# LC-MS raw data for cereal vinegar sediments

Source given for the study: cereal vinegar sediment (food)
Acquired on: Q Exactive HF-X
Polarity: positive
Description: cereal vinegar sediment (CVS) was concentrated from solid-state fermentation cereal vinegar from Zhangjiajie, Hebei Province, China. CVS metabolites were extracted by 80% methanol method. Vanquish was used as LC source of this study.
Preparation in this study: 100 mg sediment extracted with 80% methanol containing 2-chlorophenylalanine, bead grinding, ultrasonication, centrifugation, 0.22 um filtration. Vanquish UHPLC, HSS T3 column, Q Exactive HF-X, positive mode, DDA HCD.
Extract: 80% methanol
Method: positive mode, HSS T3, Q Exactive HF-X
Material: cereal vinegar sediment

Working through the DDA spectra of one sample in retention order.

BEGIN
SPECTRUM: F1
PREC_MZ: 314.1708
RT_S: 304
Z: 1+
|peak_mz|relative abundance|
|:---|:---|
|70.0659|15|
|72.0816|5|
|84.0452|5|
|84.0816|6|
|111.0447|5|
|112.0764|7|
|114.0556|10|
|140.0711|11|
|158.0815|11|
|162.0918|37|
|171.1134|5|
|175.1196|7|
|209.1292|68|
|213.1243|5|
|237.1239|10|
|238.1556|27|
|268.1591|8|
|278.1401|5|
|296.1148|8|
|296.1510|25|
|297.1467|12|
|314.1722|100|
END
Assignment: Likely formula C14H23N3O5 ([M+H]+, ion C14H24N3O5+).
Peaks: m/z 314.1722 precursor; m/z 297.1467 C14H21N2O5+ (loss of NH3); m/z 238.1556 C12H20N3O2+ (loss of C2H4O3); m/z 237.1239 C12H17N2O3+ (loss of C2H7NO2); m/z 213.1243 C10H17N2O3+ (loss of C4H7NO2); m/z 209.1292 C11H17N2O2+ (loss of C3H7NO3); m/z 171.1134 C8H15N2O2+ (loss of C6H9NO3); m/z 162.0918 C10H12NO+ (loss of C4H12N2O4); m/z 158.0815 C7H12NO3+ (loss of C7H12N2O2); m/z 140.0711 C7H10NO2+ (loss of C7H14N2O3); m/z 114.0556 C5H8NO2+; m/z 112.0764 C6H10NO+; m/z 111.0447 C6H7O2+; m/z 84.0816 C5H10N+; m/z 84.0452 C4H6NO+; m/z 72.0816 C4H10N+; m/z 70.0659 C4H8N+

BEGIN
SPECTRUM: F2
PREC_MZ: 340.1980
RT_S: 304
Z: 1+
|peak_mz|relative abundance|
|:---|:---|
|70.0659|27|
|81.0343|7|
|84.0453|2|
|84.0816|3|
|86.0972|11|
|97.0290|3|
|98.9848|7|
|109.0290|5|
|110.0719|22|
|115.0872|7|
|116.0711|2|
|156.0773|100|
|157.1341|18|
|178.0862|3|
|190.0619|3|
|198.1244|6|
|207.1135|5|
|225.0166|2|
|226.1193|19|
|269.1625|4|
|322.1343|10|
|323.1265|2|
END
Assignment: Likely formula C15H25N5O4 ([M+H]+, ion C15H26N5O4+).
Peaks: m/z 269.1625 C12H21N4O3+ (loss of C3H5NO); m/z 226.1193 C10H16N3O3+ (loss of C5H10N2O); m/z 207.1135 C11H15N2O2+ (loss of C4H11N3O2); m/z 198.1244 C9H16N3O2+ (loss of C6H10N2O2); m/z 157.1341 C8H17N2O+ (loss of C7H9N3O3); m/z 156.0773 C6H10N3O2+ (loss of C9H16N2O2); m/z 115.0872 C5H11N2O+; m/z 110.0719 C5H8N3+; m/z 109.0290 C6H5O2+; m/z 86.0972 C5H12N+; m/z 81.0343 C5H5O+; m/z 70.0659 C4H8N+

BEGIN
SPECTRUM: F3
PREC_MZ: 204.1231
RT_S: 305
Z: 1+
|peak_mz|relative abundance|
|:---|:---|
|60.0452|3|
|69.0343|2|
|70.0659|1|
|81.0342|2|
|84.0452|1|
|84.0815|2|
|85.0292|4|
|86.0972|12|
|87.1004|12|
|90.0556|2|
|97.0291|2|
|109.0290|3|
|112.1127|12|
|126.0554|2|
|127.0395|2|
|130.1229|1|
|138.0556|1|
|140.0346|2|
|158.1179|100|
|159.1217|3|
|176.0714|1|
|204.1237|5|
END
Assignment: The ion is C9H18NO4+.
Peaks: m/z 204.1237 precursor; m/z 158.1179 C8H16NO2+ (loss of CH2O2); m/z 112.1127 C7H14N+ (loss of C2H4O4); m/z 86.0972 C5H12N+ (loss of C4H6O4); m/z 85.0292 C4H5O2+ (loss of C5H13NO2)

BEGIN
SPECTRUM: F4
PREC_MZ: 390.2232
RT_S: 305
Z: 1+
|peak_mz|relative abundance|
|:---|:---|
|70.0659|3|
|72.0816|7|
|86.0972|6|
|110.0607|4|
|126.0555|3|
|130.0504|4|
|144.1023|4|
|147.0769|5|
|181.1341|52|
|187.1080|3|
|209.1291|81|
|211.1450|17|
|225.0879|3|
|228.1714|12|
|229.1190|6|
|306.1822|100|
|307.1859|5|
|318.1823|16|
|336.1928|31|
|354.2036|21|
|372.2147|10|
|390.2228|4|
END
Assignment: Likely formula C17H31N3O7 ([M+H]+, ion C17H32N3O7+).
Peaks: m/z 390.2228 precursor; m/z 372.2147 C17H30N3O6+ (loss of H2O); m/z 354.2036 C17H28N3O5+ (loss of 2 H2O); m/z 336.1928 C17H26N3O4+ (loss of 3 H2O); m/z 318.1823 C17H24N3O3+ (loss of H8O4); m/z 306.1822 C16H24N3O3+ (loss of CH8O4); m/z 229.1190 C10H17N2O4+ (loss of C7H15NO3); m/z 228.1714 C11H22N3O2+ (loss of C6H10O5); m/z 211.1450 C11H19N2O2+ (loss of C6H13NO5); m/z 209.1291 C11H17N2O2+ (loss of C6H15NO5); m/z 181.1341 C10H17N2O+; m/z 147.0769 C5H11N2O3+; m/z 110.0607 C6H8NO+; m/z 86.0972 C5H12N+; m/z 72.0816 C4H10N+

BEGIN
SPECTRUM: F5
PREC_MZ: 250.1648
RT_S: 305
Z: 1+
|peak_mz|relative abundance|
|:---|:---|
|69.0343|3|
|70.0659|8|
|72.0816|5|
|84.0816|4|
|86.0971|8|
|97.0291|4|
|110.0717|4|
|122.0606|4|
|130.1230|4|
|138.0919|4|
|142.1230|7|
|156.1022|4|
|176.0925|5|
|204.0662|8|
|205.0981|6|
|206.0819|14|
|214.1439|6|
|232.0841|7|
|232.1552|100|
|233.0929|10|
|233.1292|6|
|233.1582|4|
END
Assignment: Likely formula C11H23NO5 ([M+H]+, ion C11H24NO5+).
Peaks: m/z 232.1552 C11H22NO4+ (loss of H2O); m/z 214.1439 C11H20NO3+ (loss of 2 H2O); m/z 176.0925 C7H14NO4+ (loss of C4H10O); m/z 156.1022 C8H14NO2+ (loss of C3H10O3); m/z 142.1230 C8H16NO+ (loss of C3H8O4); m/z 86.0971 C5H12N+ (loss of C6H12O5); m/z 72.0816 C4H10N+ (loss of C7H14O5); m/z 70.0659 C4H8N+ (loss of C7H16O5)

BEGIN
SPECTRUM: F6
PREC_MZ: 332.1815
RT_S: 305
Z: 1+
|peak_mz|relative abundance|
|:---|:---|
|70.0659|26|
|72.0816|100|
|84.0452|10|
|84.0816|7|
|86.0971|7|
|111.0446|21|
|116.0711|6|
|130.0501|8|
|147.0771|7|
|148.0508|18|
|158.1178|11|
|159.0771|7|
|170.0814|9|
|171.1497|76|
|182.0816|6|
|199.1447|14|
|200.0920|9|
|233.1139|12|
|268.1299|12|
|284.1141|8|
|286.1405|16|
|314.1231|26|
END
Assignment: Likely formula C14H25N3O6 ([M+H]+, ion C14H26N3O6+).
Peaks: m/z 286.1405 C12H20N3O5+ (loss of C2H6O); m/z 268.1299 C12H18N3O4+ (loss of C2H8O2); m/z 233.1139 C9H17N2O5+ (loss of C5H9NO); m/z 200.0920 C9H14NO4+ (loss of C5H12N2O2); m/z 199.1447 C10H19N2O2+ (loss of C4H7NO4); m/z 182.0816 C9H12NO3+ (loss of C5H14N2O3); m/z 171.1497 C9H19N2O+ (loss of C5H7NO5); m/z 170.0814 C8H12NO3+ (loss of C6H14N2O3); m/z 159.0771 C6H11N2O3+ (loss of C8H15NO3); m/z 158.1178 C8H16NO2+ (loss of C6H10N2O4); m/z 148.0508 C7H6N3O+ (loss of C7H20O5); m/z 147.0771 C5H11N2O3+ (loss of C9H15NO3); m/z 130.0501 C5H8NO3+; m/z 116.0711 C5H10NO2+; m/z 111.0446 C6H7O2+; m/z 86.0971 C5H12N+; m/z 84.0816 C5H10N+; m/z 84.0452 C4H6NO+; m/z 72.0816 C4H10N+; m/z 70.0659 C4H8N+

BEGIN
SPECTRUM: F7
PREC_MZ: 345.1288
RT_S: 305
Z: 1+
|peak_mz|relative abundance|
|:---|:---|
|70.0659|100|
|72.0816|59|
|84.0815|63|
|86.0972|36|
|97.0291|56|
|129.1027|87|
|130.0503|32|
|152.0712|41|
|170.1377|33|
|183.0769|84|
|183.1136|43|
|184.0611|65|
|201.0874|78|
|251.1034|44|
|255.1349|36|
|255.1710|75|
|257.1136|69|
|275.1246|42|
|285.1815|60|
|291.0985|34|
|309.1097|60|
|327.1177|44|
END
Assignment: Best ion formula, uncertain: C14H21N2O8+.
Peaks: m/z 309.1097 C14H17N2O6+ (loss of 2 H2O); m/z 291.0985 C14H15N2O5+ (loss of 3 H2O); m/z 275.1246 C11H19N2O6+ (loss of C3H2O2); m/z 257.1136 C11H17N2O5+ (loss of C3H4O3); m/z 255.1349 C12H19N2O4+ (loss of C2H2O4); m/z 251.1034 C12H15N2O4+ (loss of C2H6O4); m/z 201.0874 C8H13N2O4+ (loss of C6H8O4); m/z 184.0611 C8H10NO4+ (loss of C6H11NO4); m/z 183.1136 C9H15N2O2+ (loss of C5H6O6); m/z 183.0769 C8H11N2O3+ (loss of C6H10O5); m/z 152.0712 C8H10NO2+ (loss of C6H11NO6); m/z 130.0503 C5H8NO3+; m/z 129.1027 C6H13N2O+; m/z 97.0291 C5H5O2+; m/z 86.0972 C5H12N+; m/z 84.0815 C5H10N+; m/z 72.0816 C4H10N+; m/z 70.0659 C4H8N+

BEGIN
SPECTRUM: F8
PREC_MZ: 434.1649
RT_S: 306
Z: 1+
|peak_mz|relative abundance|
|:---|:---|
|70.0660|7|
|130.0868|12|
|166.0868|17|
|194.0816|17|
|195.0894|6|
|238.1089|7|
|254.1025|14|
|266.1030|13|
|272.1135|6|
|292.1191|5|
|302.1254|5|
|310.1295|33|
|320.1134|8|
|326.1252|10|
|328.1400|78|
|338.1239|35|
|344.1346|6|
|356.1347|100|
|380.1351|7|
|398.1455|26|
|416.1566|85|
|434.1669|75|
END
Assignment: Precursor ion composition C18H28NO11+; no structure assigned.
Peaks: m/z 434.1669 precursor; m/z 416.1566 C18H26NO10+ (loss of H2O); m/z 398.1455 C18H24NO9+ (loss of 2 H2O); m/z 380.1351 C18H22NO8+ (loss of 3 H2O); m/z 356.1347 C16H22NO8+ (loss of C2H6O3); m/z 344.1346 C15H22NO8+ (loss of C3H6O3); m/z 338.1239 C16H20NO7+ (loss of C2H8O4); m/z 328.1400 C15H22NO7+ (loss of C3H6O4); m/z 326.1252 C15H20NO7+ (loss of C3H8O4); m/z 320.1134 C16H18NO6+ (loss of C2H10O5); m/z 310.1295 C15H20NO6+ (loss of C3H8O5); m/z 302.1254 C13H20NO7+ (loss of C5H8O4); m/z 292.1191 C15H18NO5+ (loss of C3H10O6); m/z 272.1135 C12H18NO6+ (loss of C6H10O5); m/z 266.1030 C13H16NO5+ (loss of C5H12O6); m/z 254.1025 C12H16NO5+ (loss of C6H12O6); m/z 238.1089 C12H16NO4+ (loss of C6H12O7); m/z 194.0816 C10H12NO3+; m/z 166.0868 C9H12NO2+; m/z 130.0868 C6H12NO2+; m/z 70.0660 C4H8N+

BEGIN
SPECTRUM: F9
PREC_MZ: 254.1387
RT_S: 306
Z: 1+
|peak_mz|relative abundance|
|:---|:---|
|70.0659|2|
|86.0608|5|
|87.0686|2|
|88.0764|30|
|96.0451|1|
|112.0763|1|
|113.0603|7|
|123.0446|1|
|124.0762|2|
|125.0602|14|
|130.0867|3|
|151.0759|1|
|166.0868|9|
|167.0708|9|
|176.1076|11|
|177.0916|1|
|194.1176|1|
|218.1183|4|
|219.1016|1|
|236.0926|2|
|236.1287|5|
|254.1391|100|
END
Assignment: The ion is C13H20NO4+.
Peaks: m/z 254.1391 precursor; m/z 236.1287 C13H18NO3+ (loss of H2O); m/z 218.1183 C13H16NO2+ (loss of 2 H2O); m/z 176.1076 C11H14NO+ (loss of C2H6O3); m/z 167.0708 C9H11O3+ (loss of C4H9NO); m/z 166.0868 C9H12NO2+ (loss of C4H8O2); m/z 130.0867 C6H12NO2+ (loss of C7H8O2); m/z 125.0602 C7H9O2+ (loss of C6H11NO2); m/z 124.0762 C7H10NO+ (loss of C6H10O3); m/z 123.0446 C7H7O2+ (loss of C6H13NO2); m/z 113.0603 C6H9O2+ (loss of C7H11NO2); m/z 88.0764 C4H10NO+ (loss of C9H10O3); m/z 86.0608 C4H8NO+ (loss of C9H12O3); m/z 70.0659 C4H8N+ (loss of C9H12O4)

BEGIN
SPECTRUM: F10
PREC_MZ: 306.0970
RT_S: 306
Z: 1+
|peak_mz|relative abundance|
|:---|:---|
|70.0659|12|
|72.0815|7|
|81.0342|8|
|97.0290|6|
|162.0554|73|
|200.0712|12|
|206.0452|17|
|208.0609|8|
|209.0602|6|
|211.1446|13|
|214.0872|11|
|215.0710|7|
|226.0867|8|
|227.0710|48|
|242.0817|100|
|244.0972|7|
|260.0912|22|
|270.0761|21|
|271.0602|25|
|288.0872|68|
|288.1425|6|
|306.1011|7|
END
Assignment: Likely formula C15H15NO6 ([M+H]+, ion C15H16NO6+).
Peaks: m/z 306.1011 precursor; m/z 288.0872 C15H14NO5+ (loss of H2O); m/z 244.0972 C14H14NO3+ (loss of CH2O3); m/z 242.0817 C14H12NO3+ (loss of CH2O2 + H2O); m/z 227.0710 C14H11O3+ (loss of CH5NO3); m/z 226.0867 C14H12NO2+ (loss of CH4O4); m/z 215.0710 C13H11O3+ (loss of C2H5NO3); m/z 214.0872 C13H12NO2+ (loss of C2H4O4); m/z 209.0602 C14H9O2+ (loss of CH7NO4); m/z 208.0609 C10H10NO4+ (loss of C5H6O2); m/z 206.0452 C10H8NO4+ (loss of C5H8O2); m/z 200.0712 C12H10NO2+ (loss of C3H6O4); m/z 162.0554 C9H8NO2+ (loss of C6H8O4); m/z 97.0290 C5H5O2+; m/z 81.0342 C5H5O+; m/z 72.0815 C4H10N+; m/z 70.0659 C4H8N+

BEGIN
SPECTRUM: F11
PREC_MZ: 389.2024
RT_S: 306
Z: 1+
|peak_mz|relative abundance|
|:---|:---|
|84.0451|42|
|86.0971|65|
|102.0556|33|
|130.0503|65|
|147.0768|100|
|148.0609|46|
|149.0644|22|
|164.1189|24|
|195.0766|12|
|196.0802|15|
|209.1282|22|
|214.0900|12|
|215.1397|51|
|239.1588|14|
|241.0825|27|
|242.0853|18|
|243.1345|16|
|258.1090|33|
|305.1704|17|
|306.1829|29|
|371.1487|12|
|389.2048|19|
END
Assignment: Likely formula C16H28N4O7 ([M+H]+, ion C16H29N4O7+).
Peaks: m/z 389.2048 precursor; m/z 258.1090 C10H16N3O5+ (loss of C6H13NO2); m/z 243.1345 C11H19N2O4+ (loss of C5H10N2O3); m/z 241.0825 C10H13N2O5+ (loss of C6H16N2O2); m/z 215.1397 C10H19N2O3+ (loss of C6H10N2O4); m/z 195.0766 C9H11N2O3+ (loss of C7H18N2O4); m/z 164.1189 C9H14N3+; m/z 148.0609 C5H10NO4+; m/z 147.0768 C5H11N2O3+; m/z 130.0503 C5H8NO3+; m/z 102.0556 C4H8NO2+; m/z 86.0971 C5H12N+; m/z 84.0451 C4H6NO+
Chance of each structure for C16H28N4O7 [M+H]+: Glu-Gln-Leu, CC(C)CC(NC(=O)C(CCC(N)=O)NC(=O)C(N)CCC(=O)O)C(=O)O, p=0.05; Leu-Glu-Gln, CC(C)CC(N)C(=O)NC(CCC(=O)O)C(=O)NC(CCC(N)=O)C(=O)O, p=0.05; none of these, p=0.90

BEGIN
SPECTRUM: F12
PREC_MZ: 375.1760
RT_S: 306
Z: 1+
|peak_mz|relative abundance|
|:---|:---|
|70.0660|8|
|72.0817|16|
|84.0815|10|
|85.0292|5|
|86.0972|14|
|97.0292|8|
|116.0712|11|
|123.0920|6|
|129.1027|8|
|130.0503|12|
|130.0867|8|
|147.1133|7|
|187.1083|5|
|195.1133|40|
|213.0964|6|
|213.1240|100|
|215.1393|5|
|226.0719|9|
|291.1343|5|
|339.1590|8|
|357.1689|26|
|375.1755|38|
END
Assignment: Best ion formula, uncertain: C16H27N2O8+.
Peaks: m/z 375.1755 precursor; m/z 291.1343 C15H19N2O4+ (loss of CH8O4); m/z 226.0719 C10H12NO5+ (loss of C6H15NO3); m/z 215.1393 C10H19N2O3+ (loss of C6H8O5); m/z 213.1240 C10H17N2O3+ (loss of C6H10O5); m/z 195.1133 C10H15N2O2+ (loss of C6H12O6); m/z 187.1083 C8H15N2O3+ (loss of C8H12O5); m/z 147.1133 C6H15N2O2+; m/z 130.0867 C6H12NO2+; m/z 130.0503 C5H8NO3+; m/z 129.1027 C6H13N2O+; m/z 123.0920 C7H11N2+; m/z 116.0712 C5H10NO2+; m/z 97.0292 C5H5O2+; m/z 86.0972 C5H12N+; m/z 85.0292 C4H5O2+; m/z 84.0815 C5H10N+; m/z 72.0817 C4H10N+; m/z 70.0660 C4H8N+

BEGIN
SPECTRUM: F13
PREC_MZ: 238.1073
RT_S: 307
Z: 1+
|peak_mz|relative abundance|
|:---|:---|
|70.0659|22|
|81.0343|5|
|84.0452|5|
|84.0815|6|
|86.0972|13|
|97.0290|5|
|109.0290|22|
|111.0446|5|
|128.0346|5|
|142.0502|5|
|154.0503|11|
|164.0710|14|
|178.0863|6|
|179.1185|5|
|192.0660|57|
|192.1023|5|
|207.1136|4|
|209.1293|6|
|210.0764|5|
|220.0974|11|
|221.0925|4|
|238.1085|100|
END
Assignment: The ion is C12H16NO4+.
Peaks: m/z 238.1085 precursor; m/z 220.0974 C12H14NO3+ (loss of H2O); m/z 210.0764 C10H12NO4+ (loss of C2H4); m/z 192.1023 C11H14NO2+ (loss of CH2O2); m/z 192.0660 C10H10NO3+ (loss of C2H6O); m/z 178.0863 C10H12NO2+ (loss of C2H4O2); m/z 164.0710 C9H10NO2+ (loss of C3H6O2); m/z 154.0503 C7H8NO3+ (loss of C5H8O); m/z 142.0502 C6H8NO3+ (loss of C6H8O); m/z 128.0346 C5H6NO3+ (loss of C7H10O); m/z 111.0446 C6H7O2+ (loss of C6H9NO2); m/z 109.0290 C6H5O2+ (loss of C6H11NO2); m/z 97.0290 C5H5O2+ (loss of C7H11NO2); m/z 86.0972 C5H12N+ (loss of C7H4O4); m/z 84.0815 C5H10N+ (loss of C7H6O4); m/z 84.0452 C4H6NO+ (loss of C8H10O3); m/z 81.0343 C5H5O+ (loss of C7H11NO3); m/z 70.0659 C4H8N+ (loss of C8H8O4)

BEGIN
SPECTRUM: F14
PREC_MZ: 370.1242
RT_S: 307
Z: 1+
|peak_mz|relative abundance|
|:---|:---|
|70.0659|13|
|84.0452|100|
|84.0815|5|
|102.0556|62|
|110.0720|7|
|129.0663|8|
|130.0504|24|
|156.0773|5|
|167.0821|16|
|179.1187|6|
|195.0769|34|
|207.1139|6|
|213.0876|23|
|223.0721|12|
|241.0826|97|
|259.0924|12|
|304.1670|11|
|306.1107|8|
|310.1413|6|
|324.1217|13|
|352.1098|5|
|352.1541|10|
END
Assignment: The ion is C15H20N3O8+.
Peaks: m/z 324.1217 C14H18N3O6+ (loss of CH2O2); m/z 306.1107 C14H16N3O5+ (loss of CH2O2 + H2O); m/z 241.0826 C10H13N2O5+ (loss of C5H7NO3); m/z 223.0721 C10H11N2O4+ (loss of C5H9NO4); m/z 213.0876 C9H13N2O4+ (loss of C6H7NO4); m/z 207.1139 C11H15N2O2+ (loss of C4H5NO6); m/z 195.0769 C9H11N2O3+ (loss of C6H9NO5); m/z 179.1187 C10H15N2O+ (loss of C5H5NO7); m/z 167.0821 C8H11N2O2+; m/z 156.0773 C6H10N3O2+; m/z 130.0504 C5H8NO3+; m/z 129.0663 C5H9N2O2+; m/z 110.0720 C5H8N3+; m/z 102.0556 C4H8NO2+; m/z 84.0815 C5H10N+; m/z 84.0452 C4H6NO+; m/z 70.0659 C4H8N+

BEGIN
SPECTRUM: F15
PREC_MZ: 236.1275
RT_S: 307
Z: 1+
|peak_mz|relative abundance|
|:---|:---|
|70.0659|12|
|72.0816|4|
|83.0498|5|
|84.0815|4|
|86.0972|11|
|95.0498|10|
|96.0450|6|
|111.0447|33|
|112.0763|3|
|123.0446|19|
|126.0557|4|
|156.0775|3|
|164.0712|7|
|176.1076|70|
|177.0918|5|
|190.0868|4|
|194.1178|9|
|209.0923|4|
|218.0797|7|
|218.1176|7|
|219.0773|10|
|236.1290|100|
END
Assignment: The ion is C13H18NO3+.
Peaks: m/z 236.1290 precursor; m/z 218.1176 C13H16NO2+ (loss of H2O); m/z 194.1178 C11H16NO2+ (loss of C2H2O); m/z 190.0868 C11H12NO2+ (loss of C2H6O); m/z 177.0918 C11H13O2+ (loss of C2H5NO); m/z 176.1076 C11H14NO+ (loss of C2H4O2); m/z 164.0712 C9H10NO2+ (loss of C4H8O); m/z 126.0557 C6H8NO2+ (loss of C7H10O); m/z 123.0446 C7H7O2+ (loss of C6H11NO); m/z 112.0763 C6H10NO+ (loss of C7H8O2); m/z 111.0447 C6H7O2+ (loss of C7H11NO); m/z 96.0450 C5H6NO+ (loss of C8H12O2); m/z 95.0498 C6H7O+ (loss of C7H11NO2); m/z 86.0972 C5H12N+ (loss of C8H6O3); m/z 84.0815 C5H10N+ (loss of C8H8O3); m/z 83.0498 C5H7O+ (loss of C8H11NO2); m/z 72.0816 C4H10N+ (loss of C9H8O3); m/z 70.0659 C4H8N+ (loss of C9H10O3)

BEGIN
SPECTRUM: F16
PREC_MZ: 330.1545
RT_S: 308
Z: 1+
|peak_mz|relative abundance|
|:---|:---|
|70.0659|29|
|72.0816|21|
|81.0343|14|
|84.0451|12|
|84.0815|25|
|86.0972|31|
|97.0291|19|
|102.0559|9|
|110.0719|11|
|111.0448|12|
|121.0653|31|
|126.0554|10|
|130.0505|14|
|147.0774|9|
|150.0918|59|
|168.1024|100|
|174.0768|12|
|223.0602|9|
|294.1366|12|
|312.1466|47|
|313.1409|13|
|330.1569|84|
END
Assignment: The ion is C15H24NO7+.
Peaks: m/z 330.1569 precursor; m/z 312.1466 C15H22NO6+ (loss of H2O); m/z 174.0768 C7H12NO4+ (loss of C8H12O3); m/z 168.1024 C9H14NO2+ (loss of C6H10O5); m/z 150.0918 C9H12NO+ (loss of C6H12O6); m/z 130.0505 C5H8NO3+; m/z 126.0554 C6H8NO2+; m/z 121.0653 C8H9O+; m/z 111.0448 C6H7O2+; m/z 102.0559 C4H8NO2+; m/z 97.0291 C5H5O2+; m/z 86.0972 C5H12N+; m/z 84.0815 C5H10N+; m/z 84.0451 C4H6NO+; m/z 81.0343 C5H5O+; m/z 72.0816 C4H10N+; m/z 70.0659 C4H8N+

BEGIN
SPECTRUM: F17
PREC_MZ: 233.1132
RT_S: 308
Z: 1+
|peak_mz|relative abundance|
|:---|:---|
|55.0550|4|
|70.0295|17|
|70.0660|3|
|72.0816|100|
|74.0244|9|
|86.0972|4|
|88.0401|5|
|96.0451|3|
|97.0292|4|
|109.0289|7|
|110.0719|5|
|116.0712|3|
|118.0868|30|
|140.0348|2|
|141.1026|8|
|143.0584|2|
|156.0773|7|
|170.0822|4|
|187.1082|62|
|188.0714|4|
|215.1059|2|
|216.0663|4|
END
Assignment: Likely formula C9H16N2O5 ([M+H]+, ion C9H17N2O5+).
Peaks: m/z 187.1082 C8H15N2O3+ (loss of CH2O2); m/z 141.1026 C7H13N2O+ (loss of C2H4O4); m/z 118.0868 C5H12NO2+ (loss of C4H5NO3); m/z 109.0289 C6H5O2+ (loss of C3H12N2O3); m/z 88.0401 C3H6NO2+ (loss of C6H11NO3); m/z 86.0972 C5H12N+ (loss of C4H5NO5); m/z 74.0244 C2H4NO2+ (loss of C7H13NO3); m/z 72.0816 C4H10N+ (loss of C5H7NO5); m/z 70.0295 C3H4NO+ (loss of C6H13NO4); m/z 55.0550 C4H7+ (loss of C5H10N2O5)
Chance of each structure for C9H16N2O5 [M+H]+: CC(C)C(NC(=O)CC(N)C(=O)O)C(=O)O, p=0.46; Aspartyl-Valine, CC(C)C(NC(=O)C(N)CC(=O)O)C(=O)O, p=0.17; none of these, p=0.37

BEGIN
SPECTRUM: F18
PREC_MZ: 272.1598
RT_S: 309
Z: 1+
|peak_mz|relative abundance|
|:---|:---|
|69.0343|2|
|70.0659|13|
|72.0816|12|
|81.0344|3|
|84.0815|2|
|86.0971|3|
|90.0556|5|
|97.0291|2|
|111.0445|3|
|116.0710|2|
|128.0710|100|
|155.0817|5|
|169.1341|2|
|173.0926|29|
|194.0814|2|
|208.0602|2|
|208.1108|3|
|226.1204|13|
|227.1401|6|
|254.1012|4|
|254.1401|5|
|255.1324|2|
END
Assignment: The ion is C12H22N3O4+.
Peaks: m/z 227.1401 C11H19N2O3+ (loss of CH3NO); m/z 226.1204 C10H16N3O3+ (loss of C2H6O); m/z 173.0926 C7H13N2O3+ (loss of C5H9NO); m/z 155.0817 C7H11N2O2+ (loss of C5H11NO2); m/z 128.0710 C6H10NO2+ (loss of C6H12N2O2); m/z 90.0556 C3H8NO2+ (loss of C9H14N2O2); m/z 72.0816 C4H10N+; m/z 70.0659 C4H8N+

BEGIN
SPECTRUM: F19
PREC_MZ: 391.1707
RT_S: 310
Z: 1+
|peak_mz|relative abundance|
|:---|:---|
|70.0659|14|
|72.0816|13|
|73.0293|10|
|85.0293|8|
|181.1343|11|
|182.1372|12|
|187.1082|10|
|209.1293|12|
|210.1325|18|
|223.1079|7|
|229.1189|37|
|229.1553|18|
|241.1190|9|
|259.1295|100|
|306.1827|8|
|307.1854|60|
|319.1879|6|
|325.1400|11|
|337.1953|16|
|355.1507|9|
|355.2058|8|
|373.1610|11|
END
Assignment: Likely formula C16H26N2O9 ([M+H]+, ion C16H27N2O9+).
Peaks: m/z 373.1610 C16H25N2O8+ (loss of H2O); m/z 355.1507 C16H23N2O7+ (loss of 2 H2O); m/z 325.1400 C15H21N2O6+ (loss of CH6O3); m/z 319.1879 C14H27N2O6+ (loss of C2O3); m/z 259.1295 C11H19N2O5+ (loss of C5H8O4); m/z 241.1190 C11H17N2O4+ (loss of C5H10O5); m/z 229.1553 C11H21N2O3+ (loss of C5H6O6); m/z 229.1189 C10H17N2O4+ (loss of C6H10O5); m/z 223.1079 C11H15N2O3+ (loss of C5H12O6); m/z 209.1293 C11H17N2O2+ (loss of C5H10O7); m/z 187.1082 C8H15N2O3+; m/z 181.1343 C10H17N2O+; m/z 85.0293 C4H5O2+; m/z 73.0293 C3H5O2+; m/z 72.0816 C4H10N+; m/z 70.0659 C4H8N+

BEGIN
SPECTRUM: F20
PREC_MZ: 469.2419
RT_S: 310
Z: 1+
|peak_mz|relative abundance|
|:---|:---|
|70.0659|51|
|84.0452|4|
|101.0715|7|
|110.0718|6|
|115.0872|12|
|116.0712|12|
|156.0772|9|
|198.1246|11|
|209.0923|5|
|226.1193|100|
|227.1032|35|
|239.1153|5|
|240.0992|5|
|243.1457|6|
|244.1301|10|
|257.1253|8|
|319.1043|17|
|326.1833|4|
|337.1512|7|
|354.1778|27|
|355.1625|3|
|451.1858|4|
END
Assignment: Likely formula C20H32N6O7 ([M+H]+, ion C20H33N6O7+).
Peaks: m/z 354.1778 C15H24N5O5+ (loss of C5H9NO2); m/z 337.1512 C15H21N4O5+ (loss of C5H12N2O2); m/z 257.1253 C10H17N4O4+; m/z 244.1301 C10H18N3O4+; m/z 243.1457 C10H19N4O3+; m/z 240.0992 C10H14N3O4+; m/z 239.1153 C10H15N4O3+; m/z 227.1032 C10H15N2O4+; m/z 226.1193 C10H16N3O3+; m/z 209.0923 C10H13N2O3+; m/z 198.1246 C9H16N3O2+; m/z 156.0772 C6H10N3O2+; m/z 116.0712 C5H10NO2+; m/z 115.0872 C5H11N2O+; m/z 110.0718 C5H8N3+; m/z 101.0715 C4H9N2O+; m/z 84.0452 C4H6NO+; m/z 70.0659 C4H8N+
Chance of each structure for C20H32N6O7 [M+H]+: NC(=O)CCC(NC(=O)C1CCCN1)C(=O)NC(CCC(N)=O)C(=O)N1CCCC1C(=O)O (in silico), p=0.16; none of these, p=0.84

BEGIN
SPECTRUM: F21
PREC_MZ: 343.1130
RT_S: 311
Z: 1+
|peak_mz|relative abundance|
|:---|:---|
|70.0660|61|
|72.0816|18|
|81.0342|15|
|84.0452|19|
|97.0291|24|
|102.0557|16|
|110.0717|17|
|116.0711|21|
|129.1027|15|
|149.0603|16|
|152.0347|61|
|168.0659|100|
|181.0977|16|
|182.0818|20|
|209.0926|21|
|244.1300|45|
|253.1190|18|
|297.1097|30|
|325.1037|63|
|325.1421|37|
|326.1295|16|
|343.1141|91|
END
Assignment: The ion is C14H19N2O8+. Class: Carboxylic acids and derivatives.
Peaks: m/z 343.1141 precursor; m/z 325.1037 C14H17N2O7+ (loss of H2O); m/z 297.1097 C13H17N2O6+ (loss of CH2O2); m/z 253.1190 C12H17N2O4+ (loss of C2H2O4); m/z 209.0926 C10H13N2O3+ (loss of C4H6O5); m/z 182.0818 C9H12NO3+ (loss of C5H7NO5); m/z 181.0977 C9H13N2O2+ (loss of C5H6O6); m/z 168.0659 C8H10NO3+ (loss of C6H9NO5); m/z 152.0347 C7H6NO3+ (loss of C7H13NO5); m/z 149.0603 C9H9O2+ (loss of C5H10N2O6); m/z 129.1027 C6H13N2O+; m/z 116.0711 C5H10NO2+; m/z 102.0557 C4H8NO2+; m/z 97.0291 C5H5O2+; m/z 84.0452 C4H6NO+; m/z 81.0342 C5H5O+; m/z 72.0816 C4H10N+; m/z 70.0660 C4H8N+

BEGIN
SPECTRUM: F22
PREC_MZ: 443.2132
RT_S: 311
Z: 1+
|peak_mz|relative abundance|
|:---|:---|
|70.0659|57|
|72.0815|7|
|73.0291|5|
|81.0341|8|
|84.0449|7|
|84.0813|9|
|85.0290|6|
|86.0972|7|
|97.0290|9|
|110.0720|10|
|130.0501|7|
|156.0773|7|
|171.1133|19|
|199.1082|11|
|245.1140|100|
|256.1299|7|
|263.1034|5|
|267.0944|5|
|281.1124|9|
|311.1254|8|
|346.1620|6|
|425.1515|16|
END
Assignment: Likely formula C19H30N4O8 ([M+H]+, ion C19H31N4O8+). Class: Polypeptides.
Peaks: m/z 346.1620 C14H24N3O7+ (loss of C5H7NO); m/z 311.1254 C14H19N2O6+ (loss of C5H12N2O2); m/z 267.0944 C7H15N4O7+ (loss of C12H16O); m/z 263.1034 C13H15N2O4+ (loss of C6H16N2O4); m/z 256.1299 C11H18N3O4+ (loss of C8H13NO4); m/z 245.1140 C10H17N2O5+ (loss of C9H14N2O3); m/z 199.1082 C9H15N2O3+; m/z 171.1133 C8H15N2O2+; m/z 156.0773 C6H10N3O2+; m/z 130.0501 C5H8NO3+; m/z 110.0720 C5H8N3+; m/z 97.0290 C5H5O2+; m/z 86.0972 C5H12N+; m/z 85.0290 C4H5O2+; m/z 84.0813 C5H10N+; m/z 84.0449 C4H6NO+; m/z 81.0341 C5H5O+; m/z 73.0291 C3H5O2+; m/z 72.0815 C4H10N+; m/z 70.0659 C4H8N+

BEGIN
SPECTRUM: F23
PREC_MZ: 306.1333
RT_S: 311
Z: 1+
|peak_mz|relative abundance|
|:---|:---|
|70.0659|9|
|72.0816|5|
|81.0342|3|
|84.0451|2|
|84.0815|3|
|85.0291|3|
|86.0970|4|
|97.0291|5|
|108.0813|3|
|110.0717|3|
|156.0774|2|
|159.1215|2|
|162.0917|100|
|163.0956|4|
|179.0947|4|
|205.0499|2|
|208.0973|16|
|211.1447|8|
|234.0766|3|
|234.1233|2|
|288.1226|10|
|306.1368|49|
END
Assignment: The ion is C16H20NO5+.
Peaks: m/z 306.1368 precursor; m/z 208.0973 C11H14NO3+ (loss of C5H6O2); m/z 162.0917 C10H12NO+ (loss of C6H8O4); m/z 97.0291 C5H5O2+; m/z 72.0816 C4H10N+; m/z 70.0659 C4H8N+

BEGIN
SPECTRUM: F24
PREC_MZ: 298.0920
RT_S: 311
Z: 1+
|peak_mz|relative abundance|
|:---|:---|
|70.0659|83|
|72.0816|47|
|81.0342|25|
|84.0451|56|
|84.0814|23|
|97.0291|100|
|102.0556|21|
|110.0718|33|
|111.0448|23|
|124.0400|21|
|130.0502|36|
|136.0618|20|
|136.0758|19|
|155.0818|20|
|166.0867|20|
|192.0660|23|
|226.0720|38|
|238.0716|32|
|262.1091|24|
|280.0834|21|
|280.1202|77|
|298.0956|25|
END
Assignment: The ion is C13H16NO7+.
Peaks: m/z 298.0956 precursor; m/z 280.0834 C13H14NO6+ (loss of H2O); m/z 238.0716 C11H12NO5+ (loss of C2H4O2); m/z 226.0720 C10H12NO5+ (loss of C3H4O2); m/z 192.0660 C10H10NO3+ (loss of C3H6O4); m/z 166.0867 C9H12NO2+ (loss of C4H4O5); m/z 136.0758 C8H10NO+ (loss of C5H6O6); m/z 136.0618 C4H10NO4+ (loss of C9H6O3); m/z 130.0502 C5H8NO3+ (loss of C8H8O4); m/z 124.0400 C6H6NO2+ (loss of C7H10O5); m/z 111.0448 C6H7O2+ (loss of C7H9NO5); m/z 102.0556 C4H8NO2+ (loss of C9H8O5); m/z 97.0291 C5H5O2+; m/z 84.0814 C5H10N+; m/z 84.0451 C4H6NO+; m/z 81.0342 C5H5O+; m/z 72.0816 C4H10N+; m/z 70.0659 C4H8N+

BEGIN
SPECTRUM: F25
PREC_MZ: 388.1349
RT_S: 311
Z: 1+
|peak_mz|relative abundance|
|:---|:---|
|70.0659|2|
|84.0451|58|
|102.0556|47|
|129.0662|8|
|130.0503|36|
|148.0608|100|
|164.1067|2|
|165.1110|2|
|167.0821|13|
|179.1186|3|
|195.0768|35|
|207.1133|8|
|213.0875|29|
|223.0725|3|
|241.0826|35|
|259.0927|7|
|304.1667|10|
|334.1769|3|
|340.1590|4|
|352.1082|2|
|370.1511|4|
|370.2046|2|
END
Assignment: Likely formula C15H21N3O9 ([M+H]+, ion C15H22N3O9+).
Peaks: m/z 259.0927 C10H15N2O6+ (loss of C5H7NO3); m/z 241.0826 C10H13N2O5+ (loss of C5H9NO4); m/z 213.0875 C9H13N2O4+ (loss of C6H9NO5); m/z 207.1133 C11H15N2O2+ (loss of C4H7NO7); m/z 195.0768 C9H11N2O3+ (loss of C6H11NO6); m/z 167.0821 C8H11N2O2+; m/z 148.0608 C5H10NO4+; m/z 130.0503 C5H8NO3+; m/z 129.0662 C5H9N2O2+; m/z 102.0556 C4H8NO2+; m/z 84.0451 C4H6NO+
Chance of each structure: O=C(O)CCC(NC(=O)C(CCC(=O)O)NC(=O)C1CCC(=O)N1)C(=O)O as [M+H]+ (in silico), p=0.15; H-Glu-Glu-Glu-OH, NC(CCC(=O)O)C(=O)NC(CCC(=O)O)C(=O)NC(CCC(=O)O)C(=O)O as [M+H-H2O]+, p=0.11; none of these, p=0.74
